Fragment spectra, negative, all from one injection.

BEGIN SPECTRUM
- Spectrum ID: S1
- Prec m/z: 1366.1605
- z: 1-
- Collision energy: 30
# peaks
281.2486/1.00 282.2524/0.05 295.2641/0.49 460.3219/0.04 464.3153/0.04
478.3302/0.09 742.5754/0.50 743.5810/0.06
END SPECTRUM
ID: No annotation. RT = 17.2 min

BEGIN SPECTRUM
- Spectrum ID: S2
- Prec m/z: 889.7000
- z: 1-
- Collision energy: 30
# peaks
122.9851/0.03 168.0430/0.42 [C4H11NO4P-] 815.6646/1.00 [C46H92N2O7P- (loss of C3H6O2)] 816.6677/0.20
END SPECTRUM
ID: Lipid SM 42:1;O3 (C47H95N2O7P, [M+CH3COO]-); chains and positions are not fixed. RT = 17.2 min

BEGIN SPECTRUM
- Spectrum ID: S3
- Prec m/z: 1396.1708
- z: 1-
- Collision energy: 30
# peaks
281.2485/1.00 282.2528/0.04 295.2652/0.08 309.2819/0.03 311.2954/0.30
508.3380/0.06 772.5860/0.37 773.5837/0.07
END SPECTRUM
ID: Unassigned. RT = 17.2 min

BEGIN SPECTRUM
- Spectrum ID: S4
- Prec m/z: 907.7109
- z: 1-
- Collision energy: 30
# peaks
112.1188/0.04 168.0434/0.21 [C4H11NO4P-] 238.0442/0.04 254.2483/0.05 [C16H32NO-] 283.2642/0.08 [C18H35O2-]
309.3208/0.07 380.3553/0.08 446.2461/0.04 575.5677/0.06 605.3384/0.04
622.5787/1.00 [C39H76NO4-] 623.5782/0.68 833.6764/0.33 [C46H94N2O8P- (loss of C3H6O2)] 837.2877/0.05
END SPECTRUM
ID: The ion is C49H100N2O10P-. Another ion of the same compound would help confirm this. RT = 17.2 min

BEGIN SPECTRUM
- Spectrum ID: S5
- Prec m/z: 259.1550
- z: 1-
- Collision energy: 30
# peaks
59.0136/0.91 [C2H3O2-] 83.9569/0.52 87.0089/1.00 [C3H3O3-] 234.2889/0.44 259.1551/0.84 [C13H23O5- (precursor)]
END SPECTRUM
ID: The ion is C13H23O5-. RT = 17.2 min

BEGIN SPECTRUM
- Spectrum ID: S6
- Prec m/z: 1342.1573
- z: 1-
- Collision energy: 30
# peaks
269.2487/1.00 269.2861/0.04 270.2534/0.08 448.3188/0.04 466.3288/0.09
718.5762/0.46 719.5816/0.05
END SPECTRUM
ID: Not annotated. RT = 17.2 min

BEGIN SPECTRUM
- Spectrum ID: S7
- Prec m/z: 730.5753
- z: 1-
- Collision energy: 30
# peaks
267.2332/0.09 [C17H31O2-] 281.2485/1.00 [C18H33O2-] 282.2540/0.10 344.7566/0.04 402.2700/0.03
466.3320/0.07 679.6295/0.04 730.5789/0.14 [C41H81NO7P- (precursor)]
END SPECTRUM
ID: Ion C41H81NO7P-, likely [M-H]- of C41H82NO7P; structure open. Likely class: Glycerophospholipids. RT = 17.2 min

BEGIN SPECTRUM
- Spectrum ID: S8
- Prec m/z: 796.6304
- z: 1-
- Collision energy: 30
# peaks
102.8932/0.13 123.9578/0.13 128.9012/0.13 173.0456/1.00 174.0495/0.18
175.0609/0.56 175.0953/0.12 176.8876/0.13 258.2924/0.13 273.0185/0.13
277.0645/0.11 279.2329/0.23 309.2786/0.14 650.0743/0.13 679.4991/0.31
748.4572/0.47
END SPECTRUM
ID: Not annotated. RT = 17.2 min

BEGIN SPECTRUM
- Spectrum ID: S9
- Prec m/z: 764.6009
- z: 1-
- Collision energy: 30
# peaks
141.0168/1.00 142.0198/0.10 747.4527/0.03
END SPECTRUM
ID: Unknown. RT = 17.2 min

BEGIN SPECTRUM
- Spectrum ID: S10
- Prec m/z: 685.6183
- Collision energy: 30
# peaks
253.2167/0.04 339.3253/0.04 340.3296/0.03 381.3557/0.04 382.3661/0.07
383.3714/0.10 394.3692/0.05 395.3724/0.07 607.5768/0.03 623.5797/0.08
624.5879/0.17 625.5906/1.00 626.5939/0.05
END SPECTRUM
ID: Unassigned. RT = 17.3 min

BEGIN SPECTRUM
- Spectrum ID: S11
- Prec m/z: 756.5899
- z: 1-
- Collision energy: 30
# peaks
133.0504/0.05 [C5H9O4-] 295.2641/1.00 [C19H35O2-] 296.2685/0.05 307.2632/0.07 460.3191/0.04 [C24H47NO5P-]
478.3286/0.08 756.5906/0.18 [C43H83NO7P- (precursor)]
END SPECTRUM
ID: The ion is C43H83NO7P-. Likely class: Glycerophospholipids. RT = 17.3 min

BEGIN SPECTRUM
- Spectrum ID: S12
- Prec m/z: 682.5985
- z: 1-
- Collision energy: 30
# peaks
254.2489/0.04 309.3162/0.04 380.3533/0.07 [C24H46NO2-] 574.5573/0.05 [C38H72NO2-] 622.5778/1.00 [C39H76NO4- (loss of C2H4O2)]
623.5812/0.13
END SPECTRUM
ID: The ion is C41H80NO6-. RT = 17.3 min

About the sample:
Sample origin: Caenorhabditis elegans
Instrument: Thermo Orbitrap ID-X Tribrid
Preparation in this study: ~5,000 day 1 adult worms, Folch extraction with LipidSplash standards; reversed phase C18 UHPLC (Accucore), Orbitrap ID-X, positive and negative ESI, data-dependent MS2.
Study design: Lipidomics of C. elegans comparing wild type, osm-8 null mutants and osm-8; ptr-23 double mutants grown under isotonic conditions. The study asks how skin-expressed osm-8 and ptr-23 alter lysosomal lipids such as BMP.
This injection: medium: NGM plates with OP50, 51 mM NaCl; time: day 1 adult; method: negative mode lipidomics, C18; material: whole worms (day 1 adults); genotype: wild type
Data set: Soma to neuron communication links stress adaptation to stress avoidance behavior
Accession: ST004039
